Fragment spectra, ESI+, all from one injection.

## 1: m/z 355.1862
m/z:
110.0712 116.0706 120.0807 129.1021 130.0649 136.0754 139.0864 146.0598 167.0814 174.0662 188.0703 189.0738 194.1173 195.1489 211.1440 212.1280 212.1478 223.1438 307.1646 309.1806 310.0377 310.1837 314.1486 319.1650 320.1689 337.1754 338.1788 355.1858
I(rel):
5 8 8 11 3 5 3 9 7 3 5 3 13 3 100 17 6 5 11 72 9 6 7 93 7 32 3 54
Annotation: Ion C17H27N2O6+, likely [M+H]+ of C17H26N2O6; structure open. Estimated probability 0.84. Retention time: 2.3 min.
Chance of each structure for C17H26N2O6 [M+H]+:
CC(C)CC1C(=O)N2CCCC2C2(O)OC(C(=O)O)(C(C)C)C(=O)N12 0.27
something else 0.73
Peak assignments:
116.0706 C5H10NO2+
120.0807 C8H10N+
129.1021 C6H13N2O+
136.0754 C8H10NO+
146.0598 C9H8NO+
167.0814 C8H11N2O2+
188.0703 C11H10NO2+
194.1173 C11H16NO2+
211.1440 C11H19N2O2+
212.1280 C11H18NO3+
223.1438 C12H19N2O2+
307.1646 C16H23N2O4+
309.1806 C16H25N2O4+
319.1650 C17H23N2O4+
337.1754 C17H25N2O5+
355.1858 C17H27N2O6+ (precursor)

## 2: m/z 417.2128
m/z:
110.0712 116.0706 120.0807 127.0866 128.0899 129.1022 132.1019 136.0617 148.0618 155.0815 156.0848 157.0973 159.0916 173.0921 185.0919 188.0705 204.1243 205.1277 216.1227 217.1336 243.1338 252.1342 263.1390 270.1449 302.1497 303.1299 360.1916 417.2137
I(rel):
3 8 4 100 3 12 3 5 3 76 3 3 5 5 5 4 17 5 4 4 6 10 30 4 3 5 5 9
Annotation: Ion C21H29N4O5+, likely [M+H]+ of C21H28N4O5; structure open. Estimated probability 1.00. Retention time: 2.4 min.
Chance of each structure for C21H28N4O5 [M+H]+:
NCC(=O)N1CCCC1C(=O)NC(Cc1ccccc1)C(=O)N1CCCC1C(=O)O (in silico) 0.10
something else 0.90
Peak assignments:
116.0706 C5H10NO2+
127.0866 C6H11N2O+
129.1022 C6H13N2O+
155.0815 C7H11N2O2+
159.0916 C10H11N2+
173.0921 C7H13N2O3+
185.0919 C8H13N2O3+
188.0705 C11H10NO2+
243.1338 C11H19N2O4+
252.1342 C12H18N3O3+
263.1390 C14H19N2O3+
270.1449 C12H20N3O4+
360.1916 C19H26N3O4+
417.2137 C21H29N4O5+ (precursor)

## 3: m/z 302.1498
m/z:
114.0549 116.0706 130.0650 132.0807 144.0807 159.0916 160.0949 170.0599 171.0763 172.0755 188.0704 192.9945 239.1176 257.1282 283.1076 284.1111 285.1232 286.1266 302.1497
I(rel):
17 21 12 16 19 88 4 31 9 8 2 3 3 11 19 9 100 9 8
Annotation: Level 3: C16H19N3O3 | [M+H]+ | trp-pro or isomer | NC(Cc1c[nH]c2ccccc12)C(=O)N1CCCC1C(=O)O. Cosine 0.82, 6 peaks. Retention time: 2.4 min.
Peak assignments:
132.0807 C9H10N+
144.0807 C10H10N+
159.0916 C10H11N2+
170.0599 C11H8NO+
257.1282 C15H17N2O2+
285.1232 C16H17N2O3+
302.1497 C16H20N3O3+ (precursor)

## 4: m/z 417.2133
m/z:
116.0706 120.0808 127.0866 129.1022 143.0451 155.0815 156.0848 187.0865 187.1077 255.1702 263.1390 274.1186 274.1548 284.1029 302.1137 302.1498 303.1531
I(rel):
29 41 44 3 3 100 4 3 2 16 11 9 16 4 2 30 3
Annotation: Ion C21H29N4O5+, likely [M+H]+ of C21H28N4O5; structure open. Estimated probability 1.00. Retention time: 2.5 min.
Chance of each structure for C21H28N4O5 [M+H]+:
NCC(=O)N1CCCC1C(=O)NC(Cc1ccccc1)C(=O)N1CCCC1C(=O)O (in silico) 0.16
something else 0.84
Peak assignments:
116.0706 C5H10NO2+
120.0808 C8H10N+
127.0866 C6H11N2O+
155.0815 C7H11N2O2+
255.1702 C13H23N2O3+
263.1390 C14H19N2O3+
274.1186 C14H16N3O3+
274.1548 C15H20N3O2+
302.1498 C16H20N3O3+

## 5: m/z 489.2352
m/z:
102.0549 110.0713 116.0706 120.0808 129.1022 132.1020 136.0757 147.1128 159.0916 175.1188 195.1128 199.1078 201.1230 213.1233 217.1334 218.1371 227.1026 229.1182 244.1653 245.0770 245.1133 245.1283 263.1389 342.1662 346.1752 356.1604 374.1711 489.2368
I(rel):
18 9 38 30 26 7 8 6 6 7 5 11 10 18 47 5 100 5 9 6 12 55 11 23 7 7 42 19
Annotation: Ion C24H33N4O7+, likely [M+H]+ of C24H32N4O7; structure open. Estimated probability 1.00. Retention time: 2.5 min.
Peak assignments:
102.0549 C4H8NO2+
110.0713 C5H8N3+
116.0706 C5H10NO2+
120.0808 C8H10N+
129.1022 C6H13N2O+
132.1020 C6H14NO2+
136.0757 C8H10NO+
147.1128 C6H15N2O2+
159.0916 C10H11N2+
175.1188 C6H15N4O2+
195.1128 C10H15N2O2+
199.1078 C9H15N2O3+
201.1230 C9H17N2O3+
213.1233 C10H17N2O3+
217.1334 C13H17N2O+
227.1026 C10H15N2O4+
229.1182 C10H17N2O4+
244.1653 C11H22N3O3+
245.0770 C9H13N2O6+
245.1133 C10H17N2O5+
245.1283 C14H17N2O2+
263.1389 C14H19N2O3+
342.1662 C15H24N3O6+
346.1752 C18H24N3O4+
356.1604 C19H22N3O4+
374.1711 C19H24N3O5+
489.2368 C24H33N4O7+ (precursor)

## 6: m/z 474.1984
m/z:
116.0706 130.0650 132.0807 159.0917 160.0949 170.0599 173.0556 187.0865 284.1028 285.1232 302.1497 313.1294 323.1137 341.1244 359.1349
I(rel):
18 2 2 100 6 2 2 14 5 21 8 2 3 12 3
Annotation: Ion C22H28N5O7+, likely [M+H]+ of C22H27N5O7; structure open. Estimated probability 1.00. Retention time: 2.5 min.
Chance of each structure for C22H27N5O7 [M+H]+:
NCC(=O)NC(CC(=O)O)C(=O)NC(Cc1c[nH]c2ccccc12)C(=O)N1CCCC1C(=O)O (in silico) 0.22
something else 0.78
Peak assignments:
116.0706 C5H10NO2+
159.0917 C10H11N2+
187.0865 C11H11N2O+
284.1028 C15H14N3O3+
285.1232 C16H17N2O3+
302.1497 C16H20N3O3+
341.1244 C17H17N4O4+

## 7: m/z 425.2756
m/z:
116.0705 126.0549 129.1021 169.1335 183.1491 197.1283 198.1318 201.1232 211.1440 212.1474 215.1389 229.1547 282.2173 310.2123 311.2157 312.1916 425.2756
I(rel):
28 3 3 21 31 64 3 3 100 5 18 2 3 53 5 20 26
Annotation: Ion C21H37N4O5+, likely [M+H]+ of C21H36N4O5; structure open. Estimated probability 0.99. Retention time: 2.6 min.
Chance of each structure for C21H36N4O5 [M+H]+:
CC(C)CC(N)C(=O)N1CCCC1C(=O)NC(C(=O)N1CCCC1C(=O)O)C(C)C (in silico) 0.14
CCC(C)C(N)C(=O)N1CCCC1C(=O)NC(C(=O)N1CCCC1C(=O)O)C(C)C (in silico) 0.04
something else 0.82
Peak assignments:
116.0705 C5H10NO2+
169.1335 C9H17N2O+
183.1491 C10H19N2O+
197.1283 C10H17N2O2+
211.1440 C11H19N2O2+
215.1389 C10H19N2O3+
310.2123 C16H28N3O3+
312.1916 C15H26N3O4+
425.2756 C21H37N4O5+ (precursor)

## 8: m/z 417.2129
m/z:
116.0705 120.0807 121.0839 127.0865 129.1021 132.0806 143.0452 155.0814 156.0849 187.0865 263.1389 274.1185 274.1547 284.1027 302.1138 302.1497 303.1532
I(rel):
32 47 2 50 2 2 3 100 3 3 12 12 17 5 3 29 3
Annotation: Ion C21H29N4O5+, likely [M+H]+ of C21H28N4O5; structure open. Estimated probability 1.00. Retention time: 2.6 min.
Chance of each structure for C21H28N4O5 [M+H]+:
NCC(=O)N1CCCC1C(=O)NC(Cc1ccccc1)C(=O)N1CCCC1C(=O)O (in silico) 0.16
something else 0.84
Peak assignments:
116.0705 C5H10NO2+
120.0807 C8H10N+
127.0865 C6H11N2O+
155.0814 C7H11N2O2+
263.1389 C14H19N2O3+
274.1185 C14H16N3O3+
274.1547 C15H20N3O2+
284.1027 C15H14N3O3+
302.1497 C16H20N3O3+

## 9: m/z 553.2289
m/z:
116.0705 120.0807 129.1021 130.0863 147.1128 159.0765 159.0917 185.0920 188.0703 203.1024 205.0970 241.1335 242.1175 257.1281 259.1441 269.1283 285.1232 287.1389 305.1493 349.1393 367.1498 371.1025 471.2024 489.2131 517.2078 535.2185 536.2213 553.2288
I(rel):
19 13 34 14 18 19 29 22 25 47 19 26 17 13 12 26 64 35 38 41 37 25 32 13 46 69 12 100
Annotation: Ion C28H33N4O8+, likely [M+H]+ of C28H32N4O8; structure open. Estimated probability 0.95. Retention time: 2.6 min.
Peak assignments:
116.0705 C5H10NO2+
120.0807 C8H10N+
129.1021 C6H13N2O+
130.0863 C6H12NO2+
147.1128 C6H15N2O2+
159.0765 C6H11N2O3+
159.0917 C10H11N2+
185.0920 C8H13N2O3+
188.0703 C11H10NO2+
203.1024 C8H15N2O4+
205.0970 C11H13N2O2+
241.1335 C15H17N2O+
242.1175 C15H16NO2+
257.1281 C15H17N2O2+
259.1441 C15H19N2O2+
269.1283 C16H17N2O2+
285.1232 C16H17N2O3+
287.1389 C16H19N2O3+
305.1493 C16H21N2O4+
349.1393 C17H21N2O6+
367.1498 C17H23N2O7+
489.2131 C27H29N4O5+
517.2078 C28H29N4O6+
535.2185 C28H31N4O7+
553.2288 C28H33N4O8+ (precursor)

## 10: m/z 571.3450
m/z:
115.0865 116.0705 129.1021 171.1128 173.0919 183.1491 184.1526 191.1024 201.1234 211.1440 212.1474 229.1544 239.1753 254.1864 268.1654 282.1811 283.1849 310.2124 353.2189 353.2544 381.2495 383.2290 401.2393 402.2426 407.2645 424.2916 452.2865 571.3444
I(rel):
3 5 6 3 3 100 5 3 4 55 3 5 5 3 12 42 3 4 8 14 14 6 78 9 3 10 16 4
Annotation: Ion C26H47N6O8+, likely [M+H]+ of C26H46N6O8; structure open. Likely class: Polypeptides. Estimated probability 1.00. Retention time: 2.7 min.
Peak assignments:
116.0705 C5H10NO2+
129.1021 C6H13N2O+
183.1491 C10H19N2O+
211.1440 C11H19N2O2+
229.1544 C11H21N2O3+
239.1753 C13H23N2O2+
268.1654 C13H22N3O3+
282.1811 C14H24N3O3+
310.2124 C16H28N3O3+
383.2290 C18H31N4O5+
401.2393 C18H33N4O6+
452.2865 C22H38N5O5+
571.3444 C26H47N6O8+ (precursor)

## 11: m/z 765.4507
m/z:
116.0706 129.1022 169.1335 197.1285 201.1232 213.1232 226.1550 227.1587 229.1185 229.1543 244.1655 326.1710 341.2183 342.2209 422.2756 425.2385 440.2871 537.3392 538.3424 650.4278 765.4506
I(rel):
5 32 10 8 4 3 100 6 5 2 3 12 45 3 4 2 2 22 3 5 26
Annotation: Ion C36H61N8O10+, likely [M+H]+ of C36H60N8O10; structure open. Estimated probability 0.97. Retention time: 2.7 min.
Peak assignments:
116.0706 C5H10NO2+
129.1022 C6H13N2O+
169.1335 C9H17N2O+
197.1285 C10H17N2O2+
201.1232 C9H17N2O3+
226.1550 C11H20N3O2+
765.4506 C36H61N8O10+ (precursor)

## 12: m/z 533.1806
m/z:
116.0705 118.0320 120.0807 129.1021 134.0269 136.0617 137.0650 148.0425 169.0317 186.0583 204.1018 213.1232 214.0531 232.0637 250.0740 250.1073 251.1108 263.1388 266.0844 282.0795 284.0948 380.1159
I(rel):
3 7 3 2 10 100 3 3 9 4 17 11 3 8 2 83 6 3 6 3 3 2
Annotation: No confident match or formula. Retention time: 2.7 min.

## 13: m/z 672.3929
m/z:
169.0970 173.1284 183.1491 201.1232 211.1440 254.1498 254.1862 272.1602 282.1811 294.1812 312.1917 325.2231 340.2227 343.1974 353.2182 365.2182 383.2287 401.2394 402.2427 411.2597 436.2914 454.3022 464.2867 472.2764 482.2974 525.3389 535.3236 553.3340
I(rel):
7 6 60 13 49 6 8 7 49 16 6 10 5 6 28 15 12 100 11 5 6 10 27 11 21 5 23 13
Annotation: Ion C30H54N7O10+, likely [M+H]+ of C30H53N7O10; structure open. Estimated probability 0.98. Retention time: 2.7 min.
Peak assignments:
169.0970 C8H13N2O2+
173.1284 C8H17N2O2+
183.1491 C10H19N2O+
201.1232 C9H17N2O3+
211.1440 C11H19N2O2+
254.1498 C12H20N3O3+
254.1862 C13H24N3O2+
272.1602 C12H22N3O4+
282.1811 C14H24N3O3+
294.1812 C15H24N3O3+
472.2764 C21H38N5O7+
553.3340 C26H45N6O7+

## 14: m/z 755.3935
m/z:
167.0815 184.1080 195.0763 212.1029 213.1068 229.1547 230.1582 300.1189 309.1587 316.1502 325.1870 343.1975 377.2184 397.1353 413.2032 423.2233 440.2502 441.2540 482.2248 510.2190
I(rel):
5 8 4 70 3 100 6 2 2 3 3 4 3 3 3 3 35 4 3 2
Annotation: Ion C33H55N8O12+, likely [M+H]+ of C33H54N8O12; structure open. Estimated probability 0.94. Retention time: 2.9 min.
Peak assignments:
167.0815 C8H11N2O2+
184.1080 C8H14N3O2+
195.0763 C9H11N2O3+
212.1029 C9H14N3O3+
229.1547 C11H21N2O3+

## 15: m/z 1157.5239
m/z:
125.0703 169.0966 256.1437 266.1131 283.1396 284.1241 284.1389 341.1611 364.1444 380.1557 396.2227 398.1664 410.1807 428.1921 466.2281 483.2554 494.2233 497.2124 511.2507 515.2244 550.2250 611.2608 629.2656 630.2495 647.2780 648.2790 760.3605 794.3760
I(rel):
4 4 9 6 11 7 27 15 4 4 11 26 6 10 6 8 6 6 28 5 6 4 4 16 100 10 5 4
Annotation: Not annotated. Retention time: 3.1 min.

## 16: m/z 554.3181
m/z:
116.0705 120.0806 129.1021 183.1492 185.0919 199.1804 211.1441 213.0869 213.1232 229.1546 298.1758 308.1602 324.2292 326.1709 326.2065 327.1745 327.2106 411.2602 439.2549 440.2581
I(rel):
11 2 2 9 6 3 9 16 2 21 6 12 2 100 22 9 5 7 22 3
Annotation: Ion C26H44N5O8+, likely [M+H]+ of C26H43N5O8; structure open. Likely class: Polypeptides. Estimated probability 0.99. Retention time: 3.1 min.
Peak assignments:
116.0705 C5H10NO2+
183.1492 C10H19N2O+
185.0919 C8H13N2O3+
211.1441 C11H19N2O2+
213.0869 C9H13N2O4+
229.1546 C11H21N2O3+
298.1758 C14H24N3O4+
308.1602 C15H22N3O4+
326.1709 C15H24N3O5+
326.2065 C16H28N3O4+
411.2602 C20H35N4O5+
439.2549 C21H35N4O6+

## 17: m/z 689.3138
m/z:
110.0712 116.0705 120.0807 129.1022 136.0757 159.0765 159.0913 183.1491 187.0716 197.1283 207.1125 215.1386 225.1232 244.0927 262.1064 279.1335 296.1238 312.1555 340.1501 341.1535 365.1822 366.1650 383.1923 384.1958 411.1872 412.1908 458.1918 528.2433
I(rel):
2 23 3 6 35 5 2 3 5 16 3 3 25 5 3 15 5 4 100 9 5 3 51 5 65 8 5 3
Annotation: Ion C32H45N6O11+, likely [M+H]+ of C32H44N6O11; structure open. Estimated probability 0.95. Retention time: 3.1 min.
Peak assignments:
116.0705 C5H10NO2+
129.1022 C6H13N2O+
136.0757 C8H10NO+
159.0765 C6H11N2O3+
187.0716 C7H11N2O4+
197.1283 C10H17N2O2+
225.1232 C11H17N2O3+
244.0927 C9H14N3O5+
279.1335 C14H19N2O4+
296.1238 C13H18N3O5+
312.1555 C14H22N3O5+
340.1501 C15H22N3O6+
458.1918 C23H28N3O7+

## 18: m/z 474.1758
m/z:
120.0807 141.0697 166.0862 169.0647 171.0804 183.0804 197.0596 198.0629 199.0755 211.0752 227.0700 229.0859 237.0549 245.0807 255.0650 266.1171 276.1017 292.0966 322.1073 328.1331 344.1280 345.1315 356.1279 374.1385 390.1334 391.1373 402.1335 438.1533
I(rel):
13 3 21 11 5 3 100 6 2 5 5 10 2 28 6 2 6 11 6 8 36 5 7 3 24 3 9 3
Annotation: Ion C24H28NO9+, likely [M+H]+ of C24H27NO9; structure open. Estimated probability 0.94. Retention time: 3.5 min.
Peak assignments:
120.0807 C8H10N+
166.0862 C9H12NO2+
169.0647 C12H9O+
171.0804 C12H11O+
197.0596 C13H9O2+
211.0752 C14H11O2+
227.0700 C14H11O3+
229.0859 C14H13O3+
245.0807 C14H13O4+
255.0650 C15H11O4+
276.1017 C18H14NO2+
292.0966 C18H14NO3+
322.1073 C19H16NO4+
328.1331 C22H18NO2+
344.1280 C22H18NO3+
356.1279 C23H18NO3+
390.1334 C23H20NO5+
402.1335 C24H20NO5+

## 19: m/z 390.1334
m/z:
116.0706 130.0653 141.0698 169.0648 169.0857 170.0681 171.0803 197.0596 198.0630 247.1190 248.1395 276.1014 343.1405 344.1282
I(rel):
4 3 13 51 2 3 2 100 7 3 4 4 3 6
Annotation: Ion formula C23H20NO5+; adduct and structure open. Estimated probability 0.98. Retention time: 3.5 min.
Peak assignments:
141.0698 C11H9+
169.0648 C12H9O+
197.0596 C13H9O2+
344.1282 C22H18NO3+

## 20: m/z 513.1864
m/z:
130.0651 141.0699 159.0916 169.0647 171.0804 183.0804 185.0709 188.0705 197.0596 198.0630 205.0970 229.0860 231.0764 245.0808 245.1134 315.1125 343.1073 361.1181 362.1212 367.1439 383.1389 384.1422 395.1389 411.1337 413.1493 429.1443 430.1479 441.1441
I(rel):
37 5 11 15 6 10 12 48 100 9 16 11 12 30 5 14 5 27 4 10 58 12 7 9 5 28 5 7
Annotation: Ion C26H29N2O9+, likely [M+H]+ of C26H28N2O9; structure open. Estimated probability 0.98. Retention time: 3.7 min.
Peak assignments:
130.0651 C9H8N+
141.0699 C11H9+
159.0916 C10H11N2+
169.0647 C12H9O+
171.0804 C12H11O+
183.0804 C13H11O+
185.0709 C11H9N2O+
188.0705 C11H10NO2+
197.0596 C13H9O2+
205.0970 C11H13N2O2+
229.0860 C14H13O3+
231.0764 C12H11N2O3+
245.0808 C14H13O4+
245.1134 C10H17N2O5+
315.1125 C20H15N2O2+
361.1181 C21H17N2O4+
367.1439 C24H19N2O2+
383.1389 C24H19N2O3+
395.1389 C25H19N2O3+
411.1337 C25H19N2O4+
413.1493 C25H21N2O4+
429.1443 C25H21N2O5+
441.1441 C26H21N2O5+

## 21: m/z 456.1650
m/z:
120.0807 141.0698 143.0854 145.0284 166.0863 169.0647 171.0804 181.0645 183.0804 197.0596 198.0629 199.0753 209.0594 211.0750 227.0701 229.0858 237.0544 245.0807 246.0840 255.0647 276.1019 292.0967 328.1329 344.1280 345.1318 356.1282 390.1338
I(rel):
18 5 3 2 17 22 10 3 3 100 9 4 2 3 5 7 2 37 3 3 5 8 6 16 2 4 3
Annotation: Ion formula C24H26NO8+; adduct and structure open. Estimated probability 0.95. Retention time: 3.7 min.
Peak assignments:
120.0807 C8H10N+
141.0698 C11H9+
166.0863 C9H12NO2+
169.0647 C12H9O+
171.0804 C12H11O+
197.0596 C13H9O2+
227.0701 C14H11O3+
229.0858 C14H13O3+
245.0807 C14H13O4+
276.1019 C18H14NO2+
292.0967 C18H14NO3+
328.1329 C22H18NO2+
344.1280 C22H18NO3+

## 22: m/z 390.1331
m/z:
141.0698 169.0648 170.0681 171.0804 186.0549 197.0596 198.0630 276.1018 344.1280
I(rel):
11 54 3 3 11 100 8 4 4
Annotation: Ion formula C23H20NO5+; adduct and structure open. Estimated probability 0.98. Retention time: 3.7 min.
Peak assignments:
141.0698 C11H9+
169.0648 C12H9O+
186.0549 C11H8NO2+
197.0596 C13H9O2+
276.1018 C18H14NO2+
344.1280 C22H18NO3+

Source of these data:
Source: Streptomyces sp.
MS platform: Q Exactive
Preparation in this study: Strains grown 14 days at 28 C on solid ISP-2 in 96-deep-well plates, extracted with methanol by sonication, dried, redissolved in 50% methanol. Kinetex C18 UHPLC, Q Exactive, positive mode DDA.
Medium: ISP-2 agar
Method: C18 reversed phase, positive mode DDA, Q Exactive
Time: 14 days
Extract: methanol
Material: culture extract
Study: 100 actinobacteria strains in ISP-2 media
